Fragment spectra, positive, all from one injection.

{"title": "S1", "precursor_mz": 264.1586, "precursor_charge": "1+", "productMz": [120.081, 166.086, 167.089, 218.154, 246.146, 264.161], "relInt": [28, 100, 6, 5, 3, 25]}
Tentative: Phe-C6:0 (C15H21NO3, [M+H]+), CCCCCC(=O)NC(Cc1ccccc1)C(=O)O, or a close isomer. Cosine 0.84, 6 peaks. Eluted at 258 s.
Annotated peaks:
  m/z 264.161 precursor
  m/z 218.154 C14H20NO+ (loss of CH2O2)
  m/z 166.086 C9H12NO2+ (loss of C6H10O)
  m/z 120.081 C8H10N+

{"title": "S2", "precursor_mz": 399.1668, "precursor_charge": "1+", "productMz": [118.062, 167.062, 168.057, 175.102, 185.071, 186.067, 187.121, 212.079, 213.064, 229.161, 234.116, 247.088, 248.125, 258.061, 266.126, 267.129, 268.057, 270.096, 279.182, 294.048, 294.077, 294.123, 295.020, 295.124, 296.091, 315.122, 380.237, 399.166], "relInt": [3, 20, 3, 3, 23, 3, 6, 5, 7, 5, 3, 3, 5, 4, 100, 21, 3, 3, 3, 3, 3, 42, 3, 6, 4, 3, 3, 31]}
Ion C20H23N4O5+, likely [M+H]+ of C20H22N4O5; structure open. Estimated probability 0.92. Eluted at 258 s.
Annotated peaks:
  m/z 399.166 precursor
  m/z 294.123 C17H16N3O2+
  m/z 266.126 C16H16N3O+
  m/z 229.161 C16H21O+
  m/z 213.064 C12H9N2O2+
  m/z 187.121 C12H15N2+
  m/z 185.071 C11H9N2O+
  m/z 167.062 C11H7N2+
Structure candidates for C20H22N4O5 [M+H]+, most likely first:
  CC(C)C(NC(=O)c1cc2c(cn1)[nH]c1ccccc12)C(=O)NC(CO)C(=O)O (in silico), p=22%
  something else, p=78%

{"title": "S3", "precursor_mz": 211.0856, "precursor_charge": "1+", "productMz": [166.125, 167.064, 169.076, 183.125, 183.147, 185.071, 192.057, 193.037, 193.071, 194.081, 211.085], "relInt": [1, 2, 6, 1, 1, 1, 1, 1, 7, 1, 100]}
Putatively 1-acetyl beta carboline (C13H10N2O, [M+H]+): CC(=O)c1nccc2c1[nH]c1ccccc12. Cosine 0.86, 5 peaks. Eluted at 259 s.
Annotated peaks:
  m/z 211.085 precursor
  m/z 185.071 C11H9N2O+ (loss of C2H2)
  m/z 169.076 C11H9N2+ (loss of C2H2O)

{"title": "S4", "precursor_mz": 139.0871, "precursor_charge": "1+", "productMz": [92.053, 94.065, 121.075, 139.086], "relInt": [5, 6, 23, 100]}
Ion C7H11N2O+, likely [M+H]+ of C7H10N2O; structure open. Estimated probability 0.92. Eluted at 276 s.
Annotated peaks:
  m/z 139.086 precursor
  m/z 121.075 C7H9N2+ (loss of H2O)
  m/z 94.065 C6H8N+ (loss of CH3NO)
Structure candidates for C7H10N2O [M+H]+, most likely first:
  (4-amino-3-methyl-2-pyridinyl)methanol, Cc1c(N)ccnc1CO, p=8%
  N-[(Z)-(1-methyl-2-pyridinylidene)methyl]hydroxylamine, CN1C=CC=CC1=CNO, p=4%
  something else, p=88%

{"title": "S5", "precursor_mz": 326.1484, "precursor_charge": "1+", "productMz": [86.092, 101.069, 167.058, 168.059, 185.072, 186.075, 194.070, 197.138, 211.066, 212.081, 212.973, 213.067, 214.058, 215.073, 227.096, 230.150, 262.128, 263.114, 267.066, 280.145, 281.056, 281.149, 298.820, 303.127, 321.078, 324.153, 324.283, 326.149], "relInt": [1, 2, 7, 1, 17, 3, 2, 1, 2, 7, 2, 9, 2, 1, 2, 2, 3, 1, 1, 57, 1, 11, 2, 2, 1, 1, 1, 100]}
Ion C18H20N3O3+, likely [M+H]+ of C18H19N3O3; structure open. Estimated probability 0.94. Eluted at 318 s.
Annotated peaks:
  m/z 326.149 precursor
  m/z 280.145 C17H18N3O+ (loss of CH2O2)
  m/z 213.067 C12H9N2O2+
  m/z 212.081 C12H10N3O+
  m/z 185.072 C11H9N2O+
Structure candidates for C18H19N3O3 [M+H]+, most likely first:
  CC(C)CC(NC(=O)c1cc2c(cn1)[nH]c1ccccc12)C(=O)O, p=51%
  CCC(C)C(NC(=O)c1cc2c(cn1)[nH]c1ccccc12)C(=O)O, p=7%
  something else, p=42%

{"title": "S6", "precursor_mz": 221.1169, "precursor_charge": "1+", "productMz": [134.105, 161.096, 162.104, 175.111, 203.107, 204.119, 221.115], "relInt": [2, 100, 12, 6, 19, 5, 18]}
Composition C13H17O3+; not identified further. Estimated probability 1.00. Eluted at 366 s.
Annotated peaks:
  m/z 221.115 precursor
  m/z 203.107 C13H15O2+ (loss of H2O)
  m/z 175.111 C12H15O+ (loss of CH2O2)
  m/z 161.096 C11H13O+ (loss of C2H4O2)

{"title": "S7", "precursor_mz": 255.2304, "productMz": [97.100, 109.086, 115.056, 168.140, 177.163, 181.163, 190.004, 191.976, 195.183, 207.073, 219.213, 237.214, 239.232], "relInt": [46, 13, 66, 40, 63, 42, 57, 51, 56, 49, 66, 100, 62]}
Unknown. Eluted at 430 s.

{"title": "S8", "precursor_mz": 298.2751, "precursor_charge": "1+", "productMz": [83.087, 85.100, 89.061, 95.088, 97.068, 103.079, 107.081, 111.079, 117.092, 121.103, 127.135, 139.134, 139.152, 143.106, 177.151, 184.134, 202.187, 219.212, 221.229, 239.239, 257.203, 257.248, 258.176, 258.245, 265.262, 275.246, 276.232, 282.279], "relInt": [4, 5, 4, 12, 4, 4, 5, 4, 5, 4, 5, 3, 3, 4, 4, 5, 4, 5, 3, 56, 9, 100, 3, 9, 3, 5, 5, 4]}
Composition C18H36NO2+; not identified further. Estimated probability 0.95. Eluted at 459 s.
Annotated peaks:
  m/z 258.245 C15H32NO2+ (loss of C3H4)
  m/z 257.248 C16H33O2+ (loss of C2H3N)
  m/z 239.239 C16H31O+ (loss of C2H5NO)
  m/z 219.212 C16H27+ (loss of C2H9NO2)
  m/z 184.134 C10H18NO2+
  m/z 143.106 C8H15O2+
  m/z 117.092 C6H13O2+
  m/z 85.100 C6H13+
  m/z 83.087 C6H11+

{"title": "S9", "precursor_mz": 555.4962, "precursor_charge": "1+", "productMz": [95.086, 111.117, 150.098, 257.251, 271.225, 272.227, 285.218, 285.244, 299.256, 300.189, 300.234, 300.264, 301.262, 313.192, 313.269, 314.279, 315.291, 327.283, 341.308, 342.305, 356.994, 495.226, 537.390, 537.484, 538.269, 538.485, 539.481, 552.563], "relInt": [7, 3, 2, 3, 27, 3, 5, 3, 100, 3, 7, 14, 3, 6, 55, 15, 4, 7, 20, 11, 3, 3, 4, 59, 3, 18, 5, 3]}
Ion C34H67O5+, likely [M+H]+ of C34H66O5; structure open. Estimated probability 0.97. Eluted at 548 s.
Annotated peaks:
  m/z 537.484 C34H65O4+ (loss of H2O)
  m/z 341.308 C21H41O3+
  m/z 299.256 C18H35O3+
  m/z 285.218 C20H29O+
  m/z 271.225 C16H31O3+
  m/z 95.086 C7H11+

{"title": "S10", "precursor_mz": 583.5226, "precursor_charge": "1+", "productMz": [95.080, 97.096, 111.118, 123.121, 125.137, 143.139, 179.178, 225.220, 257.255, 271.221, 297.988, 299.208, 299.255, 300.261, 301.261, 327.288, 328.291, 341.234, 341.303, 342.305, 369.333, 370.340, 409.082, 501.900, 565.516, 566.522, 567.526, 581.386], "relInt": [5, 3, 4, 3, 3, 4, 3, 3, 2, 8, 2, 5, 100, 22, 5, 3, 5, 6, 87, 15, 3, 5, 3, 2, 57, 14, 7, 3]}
Tentative composition C36H71O5+. Eluted at 577 s.
Annotated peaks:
  m/z 565.516 C36H69O4+ (loss of H2O)
  m/z 341.303 C21H41O3+
  m/z 299.255 C18H35O3+
  m/z 111.118 C8H15+

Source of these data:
Species named by the depositors: Staphylococcus
MS platform: maXis
Study design: Staphylococcus strains isolated from healthy human skin were cultured and their extracts analysed by LC-MS/MS. The data were used to find non-ribosomal peptides (e.g. lugdunin) by matching spectra to genomes. Some extracts were cleaned with a phospholipid removal kit and others were not.
Preparation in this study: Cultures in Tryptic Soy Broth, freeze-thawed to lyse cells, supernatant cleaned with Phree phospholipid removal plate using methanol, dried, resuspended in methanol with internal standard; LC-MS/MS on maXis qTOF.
Sample: extract: methanol; material: bacterial culture supernatant extract; setting: healthy human skin isolate; medium: Tryptic Soy Broth
Project: Staphylococcus healthy skin isolates
